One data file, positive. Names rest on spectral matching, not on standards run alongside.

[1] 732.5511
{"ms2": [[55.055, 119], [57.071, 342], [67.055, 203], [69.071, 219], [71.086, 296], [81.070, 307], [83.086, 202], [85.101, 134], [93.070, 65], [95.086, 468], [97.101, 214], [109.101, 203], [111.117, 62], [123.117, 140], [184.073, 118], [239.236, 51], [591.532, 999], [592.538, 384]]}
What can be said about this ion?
Level 4: C40H79NO8P+. tR 920 s.

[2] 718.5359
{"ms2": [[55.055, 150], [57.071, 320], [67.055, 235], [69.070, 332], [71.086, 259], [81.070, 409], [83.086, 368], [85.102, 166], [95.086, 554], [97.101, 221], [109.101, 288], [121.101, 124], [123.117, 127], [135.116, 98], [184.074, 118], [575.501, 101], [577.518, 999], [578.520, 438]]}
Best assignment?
Precursor ion composition C39H77NO8P+; no structure assigned. tR 921 s.

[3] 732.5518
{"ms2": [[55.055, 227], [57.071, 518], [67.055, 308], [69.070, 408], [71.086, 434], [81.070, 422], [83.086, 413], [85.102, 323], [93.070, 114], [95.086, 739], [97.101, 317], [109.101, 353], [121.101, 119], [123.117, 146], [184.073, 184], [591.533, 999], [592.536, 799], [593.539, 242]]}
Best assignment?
Precursor ion composition C40H79NO8P+; no structure assigned. tR 924 s.

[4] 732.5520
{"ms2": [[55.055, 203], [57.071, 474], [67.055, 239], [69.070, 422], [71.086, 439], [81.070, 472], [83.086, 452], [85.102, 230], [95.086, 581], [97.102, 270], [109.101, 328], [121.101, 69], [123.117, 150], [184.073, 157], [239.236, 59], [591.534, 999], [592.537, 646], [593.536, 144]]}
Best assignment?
The ion is best explained as C40H79NO8P+. tR 929 s.

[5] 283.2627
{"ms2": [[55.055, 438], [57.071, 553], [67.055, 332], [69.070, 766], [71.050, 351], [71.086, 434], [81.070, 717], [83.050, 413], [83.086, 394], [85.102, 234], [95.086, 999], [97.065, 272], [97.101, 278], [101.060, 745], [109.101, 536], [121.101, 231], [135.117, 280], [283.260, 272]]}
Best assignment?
Level 3: C18H34O2 | [M+H]+ | FA 18:1 or isomer. Double-bond position and branching are not determined. tR 929 s.

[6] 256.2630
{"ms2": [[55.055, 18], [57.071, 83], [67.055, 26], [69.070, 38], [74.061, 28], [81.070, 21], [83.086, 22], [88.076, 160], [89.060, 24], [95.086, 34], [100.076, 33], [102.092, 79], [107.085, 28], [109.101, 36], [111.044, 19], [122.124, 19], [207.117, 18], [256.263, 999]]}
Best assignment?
Level 3: C16H33NO | [M+H]+ | Palmitamide or isomer | CCCCCCCCCCCCCCCC(N)=O Lipid shorthand: FA 16:0 amide. The spectrum does not place double bonds or branches. tR 930 s.

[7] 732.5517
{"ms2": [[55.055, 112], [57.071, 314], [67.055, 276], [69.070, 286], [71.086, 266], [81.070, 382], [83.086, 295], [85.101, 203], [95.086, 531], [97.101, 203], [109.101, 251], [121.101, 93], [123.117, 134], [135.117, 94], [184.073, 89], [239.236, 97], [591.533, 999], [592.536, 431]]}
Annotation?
Formula only (level 4): ion C40H79NO8P+; adduct uncertain. tR 932 s.

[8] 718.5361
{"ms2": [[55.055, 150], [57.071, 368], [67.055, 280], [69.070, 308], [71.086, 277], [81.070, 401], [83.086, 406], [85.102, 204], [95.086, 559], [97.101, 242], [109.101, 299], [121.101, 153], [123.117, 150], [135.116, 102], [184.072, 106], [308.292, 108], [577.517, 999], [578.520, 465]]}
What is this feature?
Level 4: C39H77NO8P+. tR 934 s.

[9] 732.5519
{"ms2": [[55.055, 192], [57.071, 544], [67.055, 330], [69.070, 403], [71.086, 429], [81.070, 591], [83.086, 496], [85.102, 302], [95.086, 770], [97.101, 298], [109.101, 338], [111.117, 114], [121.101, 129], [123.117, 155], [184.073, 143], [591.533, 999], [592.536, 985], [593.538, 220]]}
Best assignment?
Level 4: C40H79NO8P+. tR 938 s.

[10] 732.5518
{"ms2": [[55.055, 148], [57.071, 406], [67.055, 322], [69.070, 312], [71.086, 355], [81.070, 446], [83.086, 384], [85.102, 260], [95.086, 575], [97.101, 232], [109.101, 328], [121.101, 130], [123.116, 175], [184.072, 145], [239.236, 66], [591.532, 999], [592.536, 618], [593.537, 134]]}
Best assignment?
Formula only (level 4): ion C40H79NO8P+; adduct uncertain. tR 942 s.

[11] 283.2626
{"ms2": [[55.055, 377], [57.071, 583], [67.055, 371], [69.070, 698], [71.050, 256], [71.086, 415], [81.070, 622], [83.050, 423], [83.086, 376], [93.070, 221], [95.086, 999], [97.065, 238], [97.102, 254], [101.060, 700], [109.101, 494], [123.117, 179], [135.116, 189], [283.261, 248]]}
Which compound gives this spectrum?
Tentative: FA 18:1 (C18H34O2, [M+H]+). Double-bond position and branching are not determined. tR 942 s.

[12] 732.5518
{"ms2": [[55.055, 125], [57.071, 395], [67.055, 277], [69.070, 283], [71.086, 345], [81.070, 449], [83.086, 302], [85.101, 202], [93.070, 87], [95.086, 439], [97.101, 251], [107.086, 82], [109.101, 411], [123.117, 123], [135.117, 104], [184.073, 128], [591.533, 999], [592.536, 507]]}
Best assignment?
Level 4: C40H79NO8P+. tR 943 s.

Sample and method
Sample origin: Streptomyces griseoflavus
Instrument: Q Exactive
Preparation in this study: LC-purified hormaomycin analysed on a Q Exactive mass spectrometer.
Study design: LC-MS analysis of a liquid chromatography purified hormaomycin sample from Streptomyces griseoflavus W384. The single run serves as a reference for the natural product hormaomycin.
Strain: W384
Run type: standard
Material: hormaomycin (LC purified)
Method: Q Exactive
Study: hormaomycin (Streptomyces griseoflavus W384)
MassIVE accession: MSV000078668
